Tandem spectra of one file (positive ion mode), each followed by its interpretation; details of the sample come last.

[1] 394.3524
57.074 0.02 | 71.087 0.01 | 89.065 0.02 | 99.121 0.01 | 107.074 0.03 | 113.129 0.03 | 133.088 0.10 | 177.109 0.01 | 195.123 0.45 = C8H19O5+ (C13H29N lost) | 271.258 0.04 | 295.163 0.01 | 353.162 0.05 | 377.252 0.02 | 377.324 1.00 = C21H45O5+ (NH3 lost) | 377.385 0.02 | 388.686 0.04 | 394.348 0.04
Annotation?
Ion C21H48NO5+, likely [M+NH4]+ of C21H44O5; structure open. Class: Organooxygen compounds. Observed at 22.2 min.
Chance of each structure for C21H44O5 [M+NH4]+: 2-[2-[2-(2-tridecoxyethoxy)ethoxy]ethoxy]ethanol, CCCCCCCCCCCCCOCCOCCOCCOCCO: 22% | 2-[2-[2-[2-(11-methyldodecoxy)ethoxy]ethoxy]ethoxy]ethanol, CC(C)CCCCCCCCCCOCCOCCOCCOCCO: 3% | none of these: 75%

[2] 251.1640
120.052 0.03 | 121.027 0.62 = C7H5O2+ (C8H18O lost) | 139.038 1.00 = C7H7O3+ (C8H16 lost) | 149.023 0.14 | 149.029 0.14 | 163.115 0.06 | 177.062 0.03 | 233.132 0.46
Annotation?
Ion C15H23O3+, likely [M+H]+ of C15H22O3; structure open. Observed at 22.6 min.
Chance of each structure for C15H22O3 [M+H]+: 2-Ethylhexyl salicylate, CCCCC(CC)COC(=O)c1ccccc1O: 30% | Octylparaben, CCCCCCCCOC(=O)c1ccc(O)cc1: 25% | 2-Ethylhexylparaben, CCCCC(CC)COC(=O)c1ccc(O)cc1: 7% | 6-methylheptyl 4-hydroxybenzoate, CC(C)CCCCCOC(=O)c1ccc(O)cc1: 3% | none of these: 35%

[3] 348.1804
99.045 0.83 = C5H7O2+ | 113.062 0.01 | 121.066 0.08 = C8H9O+ | 149.054 0.03 | 149.063 0.01 | 175.074 0.05 = C11H11O2+ (C8H15NO3 lost) | 193.086 0.64 = C11H13O3+ (C8H13NO2 lost) | 193.116 0.01 | 211.090 0.02 | 237.113 0.81 = C13H17O4+ (C6H9NO lost) | 242.113 0.02 | 330.133 0.02 | 331.153 1.00 = C19H23O5+ (NH3 lost) | 333.162 0.03 | 348.182 0.04 = C19H26NO5+ (precursor)
Identity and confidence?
Ion C19H26NO5+, likely [M+NH4]+ of C19H22O5; structure open. Observed at 21.5 min.
Chance of each structure for C19H22O5 [M+NH4]+: O=C(CCOCCOc1ccccc1)OCCOc1ccccc1 (in silico): 19% | none of these: 81%

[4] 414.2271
85.029 0.02 | 117.063 0.02 | 119.087 1.00 = C9H11+ | 121.063 0.05 | 129.053 0.06 = C6H9O3+ | 133.063 0.02 | 133.078 0.02 | 135.080 0.23 = C9H11O+ | 157.103 0.04 | 159.109 0.02 | 159.121 0.02 | 165.098 0.04 | 169.114 0.02 | 177.093 0.03 | 199.115 0.08 | 217.125 0.08 = C14H17O2+ (C10H15NO3 lost) | 229.122 0.03 | 235.149 0.03 | 247.139 0.06 | 263.133 0.30 | 271.150 0.11 = C21H19+ (C3H13NO5 lost) | 397.201 0.36 = C24H29O5+ (NH3 lost)
Best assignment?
Ion formula C24H32NO5+; adduct and structure open. Observed at 22.5 min.

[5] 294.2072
158.970 0.02 | 161.097 0.08 = C11H13O+ (C6H15NO2 lost) | 165.055 0.03 | 175.112 0.03 | 179.106 0.02 | 188.012 0.03 | 203.107 0.26 | 218.142 0.02 | 221.117 1.00 = C13H17O3+ (C4H11N lost) | 237.110 0.04 | 238.115 0.06 | 277.105 0.01 | 277.179 0.17 = C17H25O3+ (NH3 lost) | 294.205 0.26 = C17H28NO3+ (precursor)
Annotation?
Ion formula C17H28NO3+; adduct and structure open. Observed at 21.7 min.

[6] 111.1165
55.057 0.12 | 67.059 0.02 | 69.071 0.80 = C5H9+ (C3H6 lost) | 69.993 0.04 | 79.000 0.06 | 83.084 0.04 | 83.999 0.07 | 93.071 0.11 | 98.959 0.02 | 111.118 1.00 = C8H15+ (precursor)
What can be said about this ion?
Ion formula C8H15+; adduct and structure open. Observed at 22.7 min.

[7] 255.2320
57.072 0.08 = C4H9+ (C12H22O2 lost) | 71.087 0.07 = C5H11+ (C11H20O2 lost) | 83.088 0.10 | 97.101 0.09 = C7H13+ (C9H18O2 lost) | 121.102 0.07 = C9H13+ (C7H18O2 lost) | 123.114 0.07 | 125.095 0.09 = C8H13O+ (C8H18O lost) | 135.119 0.17 = C10H15+ (C6H16O2 lost) | 139.111 0.11 = C9H15O+ (C7H16O lost) | 143.105 0.08 | 149.132 0.15 | 153.124 0.07 | 163.148 0.17 | 167.141 0.14 = C11H19O+ (C5H12O lost) | 173.011 0.09 | 185.147 0.08 | 219.210 0.86 = C16H27+ (2 H2O lost) | 237.104 0.08 | 237.149 0.10 | 237.185 0.16 | 237.223 0.68 = C16H29O+ (H2O lost) | 255.229 1.00 = C16H31O2+ (precursor)
What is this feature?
Ion formula C16H31O2+; adduct and structure open. Observed at 23.6 min.

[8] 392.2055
55.022 0.03 | 99.044 0.34 = C5H7O2+ | 101.060 0.01 | 113.057 0.04 | 117.052 0.01 | 121.061 0.08 | 121.071 0.03 | 145.050 0.02 | 149.023 0.05 = C8H5O3+ | 149.058 0.07 | 165.091 0.31 = C10H13O2+ | 167.037 0.02 | 175.078 0.09 | 193.093 0.05 | 237.112 1.00 = C13H17O4+ (C8H13NO2 lost) | 281.140 0.16 = C15H21O5+ (C6H9NO lost) | 286.166 0.02 | 374.124 0.01 | 375.180 0.25 = C21H27O6+ (NH3 lost) | 375.219 0.03 | 392.207 0.04 = C21H30NO6+ (precursor)
What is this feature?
Ion C21H30NO6+, likely [M+NH4]+ of C21H26O6; structure open. Observed at 21.4 min.
Chance of each structure for C21H26O6 [M+NH4]+: O=C(CCOCCOc1ccccc1)OCCOCCOc1ccccc1 (in silico): 15% | none of these: 85%

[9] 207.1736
57.074 0.04 | 63.046 0.01 | 85.067 0.11 = C5H9O+ (C9H14 lost) | 105.068 0.03 | 107.086 0.15 = C8H11+ (C6H12O lost) | 119.085 0.02 = C9H11+ (C5H12O lost) | 123.116 0.01 = C9H15+ (C5H8O lost) | 133.096 0.02 | 133.105 0.02 | 137.094 0.01 | 149.130 0.01 | 161.094 0.03 | 177.024 0.01 | 189.163 0.12 = C14H21+ (H2O lost) | 207.173 1.00 = C14H23O+ (precursor)
Identity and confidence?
Ion formula C14H23O+; adduct and structure open. Observed at 21.5 min.

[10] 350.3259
57.073 0.03 | 71.087 0.05 = C5H11+ | 85.101 0.05 = C6H13+ | 89.060 0.08 | 99.116 0.01 | 99.123 0.01 | 113.131 0.04 | 123.115 0.01 | 127.150 0.02 | 133.085 0.06 | 136.048 0.01 | 151.095 0.64 = C6H15O4+ (C13H29N lost) | 202.104 0.03 | 218.065 0.02 | 262.053 0.04 | 303.231 0.02 | 309.206 0.05 | 333.164 0.02 | 333.201 0.02 | 333.301 1.00 = C19H41O4+ (NH3 lost)
Best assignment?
Ion C19H44NO4+, likely [M+NH4]+ of C19H40O4; structure open. Class: Organooxygen compounds. Observed at 22.2 min.
Chance of each structure for C19H40O4 [M+NH4]+: 2-[2-(2-tridecoxyethoxy)ethoxy]ethanol, CCCCCCCCCCCCCOCCOCCOCCO: 50% | none of these: 50%

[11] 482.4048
71.092 0.02 | 89.060 0.12 | 133.086 0.26 | 157.063 0.03 | 177.114 0.17 | 195.136 0.16 = C12H19O2+ | 239.151 0.07 = C10H23O6+ | 265.171 0.10 | 283.038 0.02 | 283.173 1.00 = C12H27O7+ (C13H29N lost) | 285.041 0.03 | 390.199 0.05 | 395.204 0.04 | 405.192 0.02 | 408.227 0.02 | 441.155 0.03 | 441.793 0.10 | 441.808 0.08 | 465.366 0.05 | 465.413 0.02 | 482.408 0.06 = C25H56NO7+ (precursor)
Best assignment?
Ion C25H56NO7+, likely [M+NH4]+ of C25H52O7; structure open. Observed at 22.8 min.
Chance of each structure for C25H52O7 [M+NH4]+: CCCCCCCCCCCCCOCCOCCOCCOCCOCCOCCO: 50% | none of these: 50%

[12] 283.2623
57.073 0.08 | 71.085 0.09 = C5H11+ | 85.102 0.09 = C6H13+ (C12H22O2 lost) | 95.084 0.08 = C7H11+ (C11H24O2 lost) | 121.101 0.09 = C9H13+ (C9H22O2 lost) | 135.117 0.14 = C10H15+ (C8H20O2 lost) | 137.131 0.08 = C10H17+ (C8H18O2 lost) | 139.112 0.14 = C9H15O+ (C9H20O lost) | 143.107 0.11 = C8H15O2+ (C10H20 lost) | 149.132 0.27 = C11H17+ (C7H18O2 lost) | 153.128 0.14 = C10H17O+ (C8H18O lost) | 163.149 0.19 | 167.140 0.14 | 177.161 0.12 | 181.158 0.12 = C12H21O+ (C6H14O lost) | 191.179 0.19 | 195.174 0.09 = C13H23O+ (C5H12O lost) | 209.192 0.09 = C14H25O+ (C4H10O lost) | 227.198 0.11 = C14H27O2+ (C4H8 lost) | 247.242 1.00 = C18H31+ (2 H2O lost) | 265.251 0.92 = C18H33O+ (H2O lost) | 283.265 0.93 = C18H35O2+ (precursor)
Identity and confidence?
Ion formula C18H35O2+; adduct and structure open. Observed at 24.6 min.

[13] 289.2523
135.117 0.02 | 171.142 0.01 | 191.179 1.00 = C14H23+ (C6H10O lost) | 193.162 0.01 | 201.170 0.01 | 215.185 0.01 | 261.228 0.02 | 271.215 0.01 | 271.245 0.06 = C20H31+ (H2O lost) | 289.254 0.26 = C20H33O+ (precursor)
Best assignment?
Ion formula C20H33O+; adduct and structure open. Observed at 22.7 min.

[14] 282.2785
69.072 0.01 = C5H9+ | 81.071 0.01 = C6H9+ | 95.086 0.02 = C7H11+ (C11H25NO lost) | 97.102 0.03 = C7H13+ (C11H23NO lost) | 109.102 0.03 = C8H13+ (C10H23NO lost) | 111.117 0.01 = C8H15+ (C10H21NO lost) | 125.096 0.02 = C8H13O+ (C10H23N lost) | 135.119 0.03 = C10H15+ (C8H21NO lost) | 149.134 0.02 = C11H17+ (C7H19NO lost) | 156.141 0.01 | 163.147 0.02 | 167.146 0.01 | 170.159 0.02 | 177.166 0.02 | 184.169 0.02 = C11H22NO+ (C7H14 lost) | 198.186 0.01 = C12H24NO+ (C6H12 lost) | 212.196 0.01 | 226.214 0.02 = C14H28NO+ (C4H8 lost) | 240.234 0.01 = C15H30NO+ (C3H6 lost) | 247.242 0.16 = C18H31+ (H2O + NH3 lost) | 265.251 0.16 = C18H33O+ (NH3 lost) | 282.279 1.00 = C18H36NO+ (precursor)
What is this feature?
Ion formula C18H36NO+; adduct and structure open. Observed at 23.6 min.

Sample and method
Mass spectrometer: TripleTOF 5600
Study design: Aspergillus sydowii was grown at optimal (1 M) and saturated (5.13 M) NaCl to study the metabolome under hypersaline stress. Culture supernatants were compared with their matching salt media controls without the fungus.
Sample metadata: run type: medium control; treatment: 1 M NaCl (optimal); material: culture medium; method: TripleTOF 5600+ positive, Phenyl-Hexyl nanoLC
Dataset: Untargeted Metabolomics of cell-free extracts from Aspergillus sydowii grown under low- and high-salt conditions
